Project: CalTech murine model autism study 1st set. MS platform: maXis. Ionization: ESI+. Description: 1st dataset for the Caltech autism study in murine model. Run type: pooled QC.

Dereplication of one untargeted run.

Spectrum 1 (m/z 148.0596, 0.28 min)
[84.0440, 36] C4H6NO+ / [85.0470, 3] / [85.0889, 3] / [102.0549, 17] C4H8NO2+ / [130.0489, 65] C5H8NO3+ / [130.0873, 5] / [131.0488, 3] / [148.0602, 100] precursor
-> [M+H]+ of C5H9NO4: glutamic acid, NC(CCC(=O)O)C(=O)O. Class: Carboxylic acids and derivatives.
Chance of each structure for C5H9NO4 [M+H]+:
0.93 glutamic acid, NC(CCC(=O)O)C(=O)O
0.07 other

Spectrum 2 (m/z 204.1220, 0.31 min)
[84.9582, 2] / [85.0029, 1] / [85.0279, 26] C4H5O2+ / [98.0631, 1] / [104.8857, 1] / [125.0296, 1] / [125.0400, 1] / [130.0910, 1] / [142.0843, 1] / [142.9846, 1] / [144.1024, 2] C7H14NO2+ / [145.0486, 10] C6H9O4+ / [204.1226, 100] precursor
-> Ion formula C9H18NO4+; adduct and structure open.

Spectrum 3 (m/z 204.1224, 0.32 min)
[85.0280, 32] C4H5O2+ / [86.0298, 1] / [98.9045, 2] / [102.0329, 2] C7H4N+ / [116.0681, 1] / [125.0299, 3] / [125.0901, 2] / [144.1051, 3] / [145.0311, 2] / [145.0499, 7] C6H9O4+ / [149.0213, 2] / [158.0076, 1] / [180.9729, 4] / [181.0086, 2] / [184.9723, 2] / [187.0677, 2] / [188.9735, 2] / [204.1233, 100] precursor
-> Ion formula C9H18NO4+; adduct and structure open.

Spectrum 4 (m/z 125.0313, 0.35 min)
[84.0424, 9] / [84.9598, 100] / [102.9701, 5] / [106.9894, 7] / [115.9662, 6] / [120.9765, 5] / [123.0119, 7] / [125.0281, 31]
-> Not annotated.

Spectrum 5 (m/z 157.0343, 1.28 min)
[79.0210, 100] C2H7OS+ / [98.9726, 6] / [101.0011, 7] / [110.1059, 8] / [116.9834, 12] / [124.9997, 8] / [128.9496, 6] / [132.9514, 6] / [133.9806, 24] / [134.9781, 7] / [139.0721, 6] / [142.9871, 8] / [153.0139, 7] / [154.9913, 8] / [157.0355, 8] precursor
-> Ion formula C4H13O2S2+; adduct and structure open.

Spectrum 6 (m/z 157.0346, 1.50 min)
[79.0210, 100] C2H7OS+ / [106.9902, 28] / [116.9859, 12] / [129.9942, 6] / [132.9585, 6] / [133.9861, 16] / [134.9685, 5] / [135.9419, 7] / [142.9651, 12] / [157.0315, 14]
-> Ion formula C4H13O2S2+; adduct and structure open.

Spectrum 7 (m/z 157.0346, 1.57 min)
[79.0001, 10] / [79.0207, 100] C2H7OS+ / [81.0205, 7] / [98.9763, 14] / [106.9930, 12] / [116.0099, 7] / [124.9965, 5] / [125.9988, 5] / [139.0099, 7] / [150.9653, 11]
-> Ion formula C4H13O2S2+; adduct and structure open.

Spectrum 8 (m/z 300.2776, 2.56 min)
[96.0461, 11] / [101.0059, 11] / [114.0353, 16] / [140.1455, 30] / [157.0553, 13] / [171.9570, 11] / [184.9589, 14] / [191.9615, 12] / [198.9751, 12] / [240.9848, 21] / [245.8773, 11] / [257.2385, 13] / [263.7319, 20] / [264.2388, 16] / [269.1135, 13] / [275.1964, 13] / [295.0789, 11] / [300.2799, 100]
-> No annotation.

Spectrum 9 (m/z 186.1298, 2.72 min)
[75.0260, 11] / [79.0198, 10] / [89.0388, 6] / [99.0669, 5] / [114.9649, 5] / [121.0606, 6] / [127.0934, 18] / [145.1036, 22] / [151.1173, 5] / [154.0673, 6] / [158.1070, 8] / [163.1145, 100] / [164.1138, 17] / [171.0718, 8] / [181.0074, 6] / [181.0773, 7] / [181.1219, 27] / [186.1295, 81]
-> No confident match or formula.

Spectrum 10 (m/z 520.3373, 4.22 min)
[86.0969, 11] C5H12N+ / [104.1070, 17] C5H14NO+ / [140.0027, 9] / [184.0742, 99] C12H10NO+ / [184.9538, 8] / [297.9846, 15] / [309.9745, 9] / [320.9470, 9] / [337.2721, 24] C21H37O3+ / [353.1397, 8] / [415.8682, 9] / [417.9397, 10] / [421.4238, 8] / [424.8769, 10] / [450.8019, 9] / [501.2268, 9] / [511.0016, 8] / [520.3405, 100] precursor
-> lysophosphatidylcholine; LPC 18:2; C26H50NO7P; [M+H]+.

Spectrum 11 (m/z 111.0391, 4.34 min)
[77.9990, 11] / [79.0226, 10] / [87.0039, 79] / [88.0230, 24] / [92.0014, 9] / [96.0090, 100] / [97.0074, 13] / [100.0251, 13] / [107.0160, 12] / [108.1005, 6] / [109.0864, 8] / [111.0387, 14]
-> Unknown.

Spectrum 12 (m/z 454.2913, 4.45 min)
[133.0891, 9] C9H11N+• / [158.9310, 10] / [163.1072, 14] / [201.9535, 8] / [247.0879, 14] / [282.2756, 16] / [287.9325, 10] / [313.2736, 69] C19H37O3+ / [314.2654, 19] / [314.2888, 18] / [315.8481, 8] / [317.8447, 10] / [319.1974, 10] / [349.8072, 9] / [391.0992, 9] / [393.2412, 12] C19H38O6P+ / [436.2862, 30] / [454.2897, 100] precursor
-> Fragments are those of a lysophosphatidylethanolamine. Mass fits LPE 16:0, C21H44NO7P, as [M+H]+.

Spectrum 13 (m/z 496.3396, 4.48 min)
[104.1071, 14] C5H14NO+ / [125.0052, 5] / [145.1121, 4] / [157.0288, 4] / [184.0722, 87] C5H15NO4P+ / [185.0785, 6] / [313.2750, 4] / [382.1904, 4] / [390.8760, 4] / [404.2247, 4] / [404.3568, 4] / [438.8973, 4] / [461.1022, 4] / [470.1590, 5] / [478.3271, 5] C24H49NO6P+ / [479.2972, 4] / [494.3170, 4] / [496.3414, 100] precursor
-> Fragments are those of a lysophosphatidylcholine. Mass fits LPC 16:0, C24H50NO7P, as [M+H]+. The spectrum gives chain length, not branching or attachment site.

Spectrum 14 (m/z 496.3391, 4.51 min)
[86.0970, 3] C5H12N+ / [104.1065, 16] C5H14NO+ / [125.0002, 3] C2H6O4P+ / [184.0726, 44] C5H15NO4P+ / [185.0783, 4] / [313.2718, 2] C19H37O3+ / [314.2750, 2] / [478.3336, 3] / [496.3382, 100] precursor
-> LPC 16:0, C24H50NO7P, [M+H]+; lysophosphatidylcholine by its class-specific fragments. Branching and the place of the chain on the backbone are not determined.

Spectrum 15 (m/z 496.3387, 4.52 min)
[86.0974, 2] / [104.1060, 13] C5H14NO+ / [124.9998, 4] C2H6O4P+ / [184.0730, 40] C5H15NO4P+ / [185.0760, 2] / [478.3286, 3] C24H49NO6P+ / [496.3386, 100] precursor
-> LPC 16:0, C24H50NO7P, [M+H]+; lysophosphatidylcholine by its class-specific fragments.

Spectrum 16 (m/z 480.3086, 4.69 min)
[79.0210, 10] / [216.0652, 11] / [266.2644, 15] / [330.9356, 22] / [335.9061, 11] / [339.2061, 12] / [339.2390, 10] / [339.2863, 100] C21H39O3+ / [340.2927, 42] / [386.2687, 10] / [387.7885, 10] / [396.2486, 12] C18H39NO6P+ / [400.2403, 11] / [418.8736, 10] / [423.9260, 11] / [445.0105, 14] / [462.3008, 27] / [480.3120, 100] precursor
-> [M+H]+ of LPE 18:1, C23H46NO7P (rule-based lipid annotation).

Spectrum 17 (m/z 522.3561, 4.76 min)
[87.1000, 4] / [91.9457, 5] / [104.1069, 18] C5H14NO+ / [139.1554, 3] / [177.0216, 3] / [184.0736, 57] / [195.0754, 3] / [195.1063, 3] / [267.7169, 3] / [339.2833, 7] / [353.2604, 3] / [408.3713, 3] / [445.2394, 3] / [453.4511, 3] / [472.4556, 3] / [487.6700, 3] / [504.3441, 7] C26H51NO6P+ / [522.3535, 100] precursor
-> LPC 18:1, C26H52NO7P, [M+H]+; lysophosphatidylcholine by its class-specific fragments.

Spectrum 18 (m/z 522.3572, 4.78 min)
[88.0311, 3] / [104.1076, 14] C5H14NO+ / [124.9998, 5] C2H6O4P+ / [134.9749, 3] / [184.0386, 4] / [184.0724, 32] C5H15NO4P+ / [238.9615, 3] / [258.1068, 3] / [296.9607, 4] / [481.2337, 3] / [482.7740, 3] / [490.0809, 4] / [498.4905, 4] / [504.3417, 4] C26H51NO6P+ / [505.3564, 3] / [507.9956, 5] / [516.5091, 4] / [522.3557, 100] precursor
-> [M+H]+ of LPC 18:1, C26H52NO7P (rule-based lipid annotation). Double-bond position and branching are not determined.

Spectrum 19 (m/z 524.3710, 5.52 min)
[88.0396, 2] C3H6NO2+ / [104.1065, 18] C5H14NO+ / [106.0518, 4] / [124.9991, 4] C2H6O4P+ / [184.0730, 44] C5H15NO4P+ / [185.0746, 6] / [341.3047, 14] C21H41O3+ / [422.2790, 2] C24H41NO3P+ / [506.3562, 4] C26H53NO6P+ / [508.3027, 7] / [510.3175, 2] / [521.3061, 2] / [524.3710, 100] precursor
-> [M+H]+ of LPC 18:0, C26H54NO7P (rule-based lipid annotation).

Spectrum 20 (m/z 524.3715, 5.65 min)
[101.0075, 6] / [104.1066, 11] C5H14NO+ / [106.0509, 11] / [128.9885, 5] / [155.0142, 9] / [184.0733, 34] C5H15NO4P+ / [266.2575, 5] / [279.9114, 6] / [341.3128, 10] / [342.3025, 10] / [354.9358, 6] / [413.4957, 5] / [417.9133, 5] / [421.2641, 8] / [445.1750, 5] / [459.7159, 6] / [460.0161, 6] / [524.3708, 100] precursor
-> lysophosphatidylcholine; LPC 18:0; C26H54NO7P; [M+H]+. The spectrum gives chain length, not branching or attachment site.

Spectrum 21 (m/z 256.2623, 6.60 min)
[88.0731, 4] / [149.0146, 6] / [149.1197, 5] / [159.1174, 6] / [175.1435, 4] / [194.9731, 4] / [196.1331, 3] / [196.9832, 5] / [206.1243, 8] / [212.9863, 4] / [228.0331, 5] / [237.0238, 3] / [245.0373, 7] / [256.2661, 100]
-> Not annotated.

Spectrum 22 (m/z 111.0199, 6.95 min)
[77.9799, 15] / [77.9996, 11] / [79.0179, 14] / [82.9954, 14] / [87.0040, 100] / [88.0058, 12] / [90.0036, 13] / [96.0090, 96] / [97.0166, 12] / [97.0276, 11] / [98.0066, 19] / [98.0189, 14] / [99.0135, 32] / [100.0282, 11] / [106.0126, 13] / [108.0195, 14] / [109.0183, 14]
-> No annotation.

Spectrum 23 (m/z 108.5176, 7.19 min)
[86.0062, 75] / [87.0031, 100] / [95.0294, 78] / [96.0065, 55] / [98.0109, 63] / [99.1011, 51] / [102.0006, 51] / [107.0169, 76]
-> No annotation.

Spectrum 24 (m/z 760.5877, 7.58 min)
[184.0734, 100] C5H15NO4P+ / [303.2061, 5] C16H32O3P+ / [760.5856, 39] precursor
-> Fragments are those of a phosphatidylcholine. Mass fits PC 34:1, C42H82NO8P, as [M+H]+.

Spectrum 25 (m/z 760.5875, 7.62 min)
[184.0721, 100] C5H15NO4P+ / [185.0713, 7] / [196.8326, 5] / [222.0032, 4] / [285.2704, 4] / [614.2461, 5] / [703.3726, 5] / [756.5315, 5] / [757.5744, 4] / [758.5037, 4] / [760.5897, 34] precursor
-> [M+H]+ of PC 34:1, C42H82NO8P (rule-based lipid annotation).

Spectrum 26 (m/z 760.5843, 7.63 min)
[184.0728, 100] C5H15NO4P+ / [331.3067, 5] / [365.1054, 5] / [420.9116, 5] / [423.9170, 4] / [427.1531, 5] / [518.3268, 4] / [714.8063, 5] / [757.4689, 5] / [757.9585, 6] / [758.1176, 5] / [760.5854, 37] precursor
-> phosphatidylcholine; PC 34:1; C42H82NO8P; [M+H]+.

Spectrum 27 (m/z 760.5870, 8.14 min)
[184.0728, 100] C5H15NO4P+ / [185.0750, 10] / [760.5806, 24] precursor
-> Level 3: PC 34:1 | C42H82NO8P | [M+H]+.

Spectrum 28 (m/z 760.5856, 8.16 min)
[184.0723, 100] C5H15NO4P+ / [185.0764, 5] / [758.5778, 7] / [760.5827, 29] precursor
-> [M+H]+ of PC 34:1, C42H82NO8P (rule-based lipid annotation). Sum composition; the individual chains are not resolved.

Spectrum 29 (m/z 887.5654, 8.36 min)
[283.0156, 16] C15H8O4P+ / [341.3053, 20] C21H41O3+ / [342.3103, 5] / [627.5352, 100] C41H71O4+ / [628.5403, 29] / [629.5438, 33] / [630.5565, 17] C41H74O4+• / [883.5198, 4] / [885.5497, 7]
-> Ion C47H84O13P+, likely [M+H]+ of C47H83O13P; structure open. Class: Glycerophospholipids.
